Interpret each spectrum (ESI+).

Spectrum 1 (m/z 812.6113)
mz 87.0378 intens 45 | mz 135.1029 intens 22 | mz 137.1323 intens 15 C10H17+ | mz 157.1149 intens 19 | mz 165.1105 intens 16 C7H17O4+ | mz 173.1031 intens 16 | mz 184.0720 intens 100 | mz 185.0755 intens 19 | mz 225.8647 intens 19 | mz 233.1760 intens 19 | mz 258.1658 intens 17 | mz 278.2988 intens 16 | mz 293.2278 intens 16 C22H29+ | mz 327.2553 intens 21 | mz 337.2740 intens 17 C21H37O3+ | mz 340.3366 intens 18 | mz 345.2278 intens 23 | mz 411.9287 intens 21 | mz 424.3301 intens 18 | mz 467.3745 intens 16 C28H51O5+ | mz 520.3580 intens 16 | mz 589.4884 intens 16 | mz 617.4876 intens 19 C35H70O6P+ | mz 626.5901 intens 21 | mz 645.4731 intens 42 | mz 646.4805 intens 16 C35H69NO7P+ | mz 673.5969 intens 16 | mz 688.4486 intens 18 | mz 698.6569 intens 18 | mz 699.5084 intens 16 C43H72O5P+ | mz 715.5240 intens 16 C40H76O8P+ | mz 742.5743 intens 16 C42H81NO7P+ | mz 767.4919 intens 19 | mz 770.5182 intens 17 | mz 810.6154 intens 16 | mz 812.5997 intens 33
ID: phosphatidylcholine; PC 38:3; C46H86NO8P; [M+H]+. RT 10.7 min.

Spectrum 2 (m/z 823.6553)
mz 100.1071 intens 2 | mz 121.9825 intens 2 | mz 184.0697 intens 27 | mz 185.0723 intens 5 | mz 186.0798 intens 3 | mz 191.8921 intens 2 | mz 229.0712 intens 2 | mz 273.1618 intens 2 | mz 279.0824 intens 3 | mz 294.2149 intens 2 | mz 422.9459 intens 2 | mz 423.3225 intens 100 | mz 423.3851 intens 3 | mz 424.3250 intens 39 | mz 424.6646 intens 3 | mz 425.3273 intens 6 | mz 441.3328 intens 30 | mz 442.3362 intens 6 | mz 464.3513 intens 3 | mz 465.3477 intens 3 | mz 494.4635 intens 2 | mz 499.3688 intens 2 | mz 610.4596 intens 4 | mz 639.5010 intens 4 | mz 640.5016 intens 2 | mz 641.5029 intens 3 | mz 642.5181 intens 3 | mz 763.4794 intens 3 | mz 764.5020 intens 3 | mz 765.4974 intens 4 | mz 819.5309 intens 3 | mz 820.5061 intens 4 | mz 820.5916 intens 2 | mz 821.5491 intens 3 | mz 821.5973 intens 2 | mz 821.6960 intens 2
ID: Ion formula C54H88NaO4+; adduct and structure open. (p = 0.94). RT 9.6 min.

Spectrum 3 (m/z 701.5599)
mz 87.0959 intens 9 | mz 109.0960 intens 13 | mz 134.9963 intens 9 C2H4N2O3P+ | mz 184.0710 intens 100 | mz 185.0782 intens 9 | mz 185.0993 intens 9 | mz 195.0415 intens 8 C6H12O5P+ | mz 213.0777 intens 10 | mz 218.8472 intens 9 | mz 233.2270 intens 13 C17H29+ | mz 236.0680 intens 9 | mz 260.9258 intens 8 | mz 267.2606 intens 9 | mz 275.9750 intens 8 | mz 284.1552 intens 10 | mz 290.8898 intens 8 | mz 324.1691 intens 9 | mz 336.1424 intens 7 | mz 367.3358 intens 8 C27H43+ | mz 371.3892 intens 8 C24H51O2+ | mz 387.1876 intens 8 | mz 417.0553 intens 8 | mz 421.2675 intens 9 C21H42O6P+ | mz 462.2604 intens 8 | mz 487.9917 intens 8 | mz 489.3011 intens 11 | mz 522.4537 intens 8 | mz 527.3130 intens 10 | mz 554.3188 intens 20 | mz 555.3289 intens 10 | mz 563.5203 intens 16 | mz 567.3384 intens 9 | mz 604.2112 intens 10 | mz 613.3338 intens 10 | mz 628.2117 intens 9 | mz 654.3260 intens 8
ID: Fragments are those of a sphingomyelin. Mass fits SM 34:2;O2, C39H77N2O6P, as [M+H]+. RT 8.1 min.

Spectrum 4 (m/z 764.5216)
mz 101.0651 intens 19 | mz 111.1068 intens 11 | mz 114.0959 intens 14 | mz 129.9854 intens 12 | mz 134.0142 intens 11 | mz 138.0461 intens 11 | mz 139.9303 intens 15 | mz 177.1566 intens 11 | mz 184.0719 intens 100 | mz 184.1060 intens 12 | mz 185.0707 intens 11 | mz 186.0987 intens 11 | mz 217.0805 intens 11 | mz 246.2205 intens 11 C17H28N+ | mz 294.2186 intens 11 | mz 313.2749 intens 11 | mz 339.2903 intens 11 | mz 449.3465 intens 15 | mz 453.3558 intens 20 C27H49O5+ | mz 468.3795 intens 12 | mz 509.2840 intens 11 | mz 530.5637 intens 11 C37H72N+ | mz 539.7377 intens 11 | mz 563.5445 intens 17 | mz 576.4849 intens 13 | mz 591.5150 intens 11 | mz 592.5553 intens 12 | mz 602.5317 intens 15 | mz 603.5221 intens 40 | mz 604.5289 intens 11 C38H70NO4+ | mz 620.5526 intens 12 | mz 623.5079 intens 34 | mz 624.5061 intens 12 C37H71NO4P+ | mz 709.5188 intens 12 C41H74O7P+ | mz 713.4819 intens 11 | mz 730.4131 intens 12
ID: Ion formula probably C43H75NO8P+. (p = 0.75). RT 9.3 min.

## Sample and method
Study organism: Homo sapiens
Acquired on: maXis
Study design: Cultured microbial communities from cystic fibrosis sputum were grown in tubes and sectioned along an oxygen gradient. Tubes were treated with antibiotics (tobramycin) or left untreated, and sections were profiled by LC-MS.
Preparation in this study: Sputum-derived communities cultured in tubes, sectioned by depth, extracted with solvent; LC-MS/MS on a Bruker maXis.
Treatment: untreated
Material: sputum culture section
Title: 3D WinCF Tubes
Keywords: cystic fibrosis
